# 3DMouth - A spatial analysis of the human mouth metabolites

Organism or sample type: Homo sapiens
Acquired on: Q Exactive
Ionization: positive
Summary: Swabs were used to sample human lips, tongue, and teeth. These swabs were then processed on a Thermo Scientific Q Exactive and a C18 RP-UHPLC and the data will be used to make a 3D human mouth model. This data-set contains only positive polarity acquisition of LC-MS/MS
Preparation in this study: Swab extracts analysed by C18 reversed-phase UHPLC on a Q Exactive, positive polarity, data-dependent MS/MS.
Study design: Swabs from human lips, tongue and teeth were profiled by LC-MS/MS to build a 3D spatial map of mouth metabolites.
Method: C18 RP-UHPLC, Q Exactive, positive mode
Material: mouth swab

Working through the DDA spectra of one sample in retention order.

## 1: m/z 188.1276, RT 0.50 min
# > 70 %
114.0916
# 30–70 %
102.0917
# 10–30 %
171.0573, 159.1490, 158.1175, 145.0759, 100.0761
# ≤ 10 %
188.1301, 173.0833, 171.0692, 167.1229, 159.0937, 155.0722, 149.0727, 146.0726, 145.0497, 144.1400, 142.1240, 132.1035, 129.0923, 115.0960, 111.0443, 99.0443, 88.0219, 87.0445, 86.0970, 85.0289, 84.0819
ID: Ion formula C9H18NO3+; adduct and structure open.
Assigned peaks: 188.1301: C9H18NO3+ precursor | 158.1175: C8H16NO2+ (loss of CH2O) | 132.1035: C6H14NO2+ (loss of C3H4O) | 129.0923: C7H13O2+ (loss of C2H5NO) | 114.0916: C6H12NO+ (loss of C3H6O2) | 111.0443: C6H7O2+ (loss of C3H11NO) | 102.0917: C5H12NO+ (loss of C4H6O2) | 100.0761: C5H10NO+ (loss of C4H8O2) | 99.0443: C5H7O2+ (loss of C4H11NO) | 87.0445: C4H7O2+ | 86.0970: C5H12N+ | 85.0289: C4H5O2+ | 84.0819: C5H10N+

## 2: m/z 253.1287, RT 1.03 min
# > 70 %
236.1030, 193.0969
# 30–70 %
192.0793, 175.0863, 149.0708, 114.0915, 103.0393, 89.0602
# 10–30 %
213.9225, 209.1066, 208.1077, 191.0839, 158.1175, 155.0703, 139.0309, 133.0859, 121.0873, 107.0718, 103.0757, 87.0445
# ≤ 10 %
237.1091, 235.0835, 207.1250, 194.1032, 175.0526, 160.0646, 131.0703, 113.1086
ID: Ion C11H17N4O3+; neutral C11H16N4O3, RDBE 6; structure open.
Assigned peaks: 236.1030: C11H14N3O3+ (loss of NH3) | 208.1077: C10H14N3O2+ (loss of CH3NO) | 207.1250: C10H15N4O+ (loss of CH2O2) | 193.0969: C10H13N2O2+ (loss of CH4N2O) | 191.0839: C10H11N2O2+ (loss of CH6N2O) | 175.0863: C10H11N2O+ (loss of CH6N2O2) | 175.0526: C9H7N2O2+ (loss of C2H10N2O) | 158.1175: C8H16NO2+ (loss of C3HN3O) | 149.0708: C8H9N2O+ | 131.0703: C6H11O3+ | 121.0873: C5H13O3+ | 114.0915: C6H12NO+ | 113.1086: C6H13N2+ | 107.0718: C4H11O3+ | 103.0757: C5H11O2+ | 103.0393: C4H7O3+ | 87.0445: C4H7O2+

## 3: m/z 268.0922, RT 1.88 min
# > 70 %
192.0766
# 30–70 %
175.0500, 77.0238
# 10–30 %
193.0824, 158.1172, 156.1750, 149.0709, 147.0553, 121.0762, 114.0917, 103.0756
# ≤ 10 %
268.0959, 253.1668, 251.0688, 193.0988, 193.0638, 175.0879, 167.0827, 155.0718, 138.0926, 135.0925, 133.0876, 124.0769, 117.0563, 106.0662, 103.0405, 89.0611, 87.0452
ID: Likely formula C11H13N3O5 ([M+H]+, ion C11H14N3O5+).
Assigned peaks: 268.0959: C11H14N3O5+ precursor | 251.0688: C11H11N2O5+ (loss of NH3) | 193.0988: C10H13N2O2+ (loss of CHNO3) | 192.0766: C9H10N3O2+ (loss of C2H4O3) | 175.0500: C9H7N2O2+ (loss of C2H7NO3) | 149.0709: C8H9N2O+ | 147.0553: C8H7N2O+ | 121.0762: C7H9N2+ | 103.0756: C5H11O2+ | 103.0405: C4H7O3+ | 89.0611: C4H9O2+ | 87.0452: C4H7O2+ | 77.0238: C2H5O3+

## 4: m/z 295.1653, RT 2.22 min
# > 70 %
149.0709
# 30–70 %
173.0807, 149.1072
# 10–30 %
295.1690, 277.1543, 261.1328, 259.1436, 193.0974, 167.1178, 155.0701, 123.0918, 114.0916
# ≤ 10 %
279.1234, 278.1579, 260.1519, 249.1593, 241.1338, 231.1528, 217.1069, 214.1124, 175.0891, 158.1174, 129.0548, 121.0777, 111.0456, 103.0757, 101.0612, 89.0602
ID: Ion formula probably C15H23N2O4+.
Assigned peaks: 295.1690: C15H23N2O4+ precursor | 277.1543: C15H21N2O3+ (loss of H2O) | 259.1436: C15H19N2O2+ (loss of 2 H2O) | 249.1593: C14H21N2O2+ (loss of CH2O2) | 241.1338: C15H17N2O+ (loss of 3 H2O) | 193.0974: C10H13N2O2+ | 175.0891: C10H11N2O+ | 167.1178: C9H15N2O+ | 158.1174: C8H16NO2+ | 149.1072: C9H13N2+ | 149.0709: C8H9N2O+ | 129.0548: C6H9O3+ | 123.0918: C7H11N2+ | 121.0777: C7H9N2+ | 114.0916: C6H12NO+ | 111.0456: C6H7O2+ | 103.0757: C5H11O2+ | 101.0612: C5H9O2+

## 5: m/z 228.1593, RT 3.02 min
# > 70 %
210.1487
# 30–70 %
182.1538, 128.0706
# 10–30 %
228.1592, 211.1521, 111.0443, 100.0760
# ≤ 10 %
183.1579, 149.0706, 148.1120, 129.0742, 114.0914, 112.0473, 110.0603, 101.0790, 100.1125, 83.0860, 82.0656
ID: Likely formula C12H21NO3 ([M+H]+, ion C12H22NO3+).
Assigned peaks: 228.1592: C12H22NO3+ precursor | 210.1487: C12H20NO2+ (loss of H2O) | 182.1538: C11H20NO+ (loss of CH2O2) | 128.0706: C6H10NO2+ | 111.0443: C6H7O2+ | 100.1125: C6H14N+ | 100.0760: C5H10NO+ | 83.0860: C6H11+
Ranked candidates for C12H21NO3 [M+H]+: 6-(cyclohexylamino)-6-oxohexanoic acid, O=C(O)CCCCC(=O)NC1CCCCC1, p=24% | something else, p=76%

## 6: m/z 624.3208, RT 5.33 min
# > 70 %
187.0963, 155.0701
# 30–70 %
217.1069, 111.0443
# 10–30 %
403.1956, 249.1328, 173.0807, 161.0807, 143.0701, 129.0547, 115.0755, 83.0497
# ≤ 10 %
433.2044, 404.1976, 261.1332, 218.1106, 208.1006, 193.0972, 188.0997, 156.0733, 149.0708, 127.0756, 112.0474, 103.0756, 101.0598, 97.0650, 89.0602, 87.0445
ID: Likely formula C28H46O14 ([M+NH4]+, ion C28H50NO14+).
Assigned peaks: 433.2044: C20H33O10+ | 403.1956: C19H31O9+ | 249.1328: C11H21O6+ | 217.1069: C10H17O5+ | 187.0963: C9H15O4+ | 161.0807: C7H13O4+ | 143.0701: C7H11O3+ | 129.0547: C6H9O3+ | 115.0755: C6H11O2+ | 111.0443: C6H7O2+ | 103.0756: C5H11O2+ | 97.0650: C6H9O+ | 89.0602: C4H9O2+ | 87.0445: C4H7O2+ | 83.0497: C5H7O+

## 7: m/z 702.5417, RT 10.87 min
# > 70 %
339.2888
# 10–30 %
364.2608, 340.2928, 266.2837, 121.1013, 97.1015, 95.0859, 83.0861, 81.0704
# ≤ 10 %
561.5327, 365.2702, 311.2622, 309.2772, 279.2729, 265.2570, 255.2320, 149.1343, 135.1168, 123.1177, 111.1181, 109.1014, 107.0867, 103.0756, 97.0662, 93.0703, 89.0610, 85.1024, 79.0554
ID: Ion formula C39H77NO7P+; adduct and structure open. Class: Glycerophospholipids.
Assigned peaks: 365.2702: C22H37O4+ | 339.2888: C21H39O3+ | 309.2772: C20H37O2+ | 266.2837: C18H36N+ | 255.2320: C16H31O2+ | 149.1343: C11H17+ | 135.1168: C10H15+ | 121.1013: C9H13+ | 109.1014: C8H13+ | 107.0867: C8H11+ | 103.0756: C5H11O2+ | 97.1015: C7H13+ | 97.0662: C6H9O+ | 95.0859: C7H11+ | 93.0703: C7H9+ | 83.0861: C6H11+ | 81.0704: C6H9+
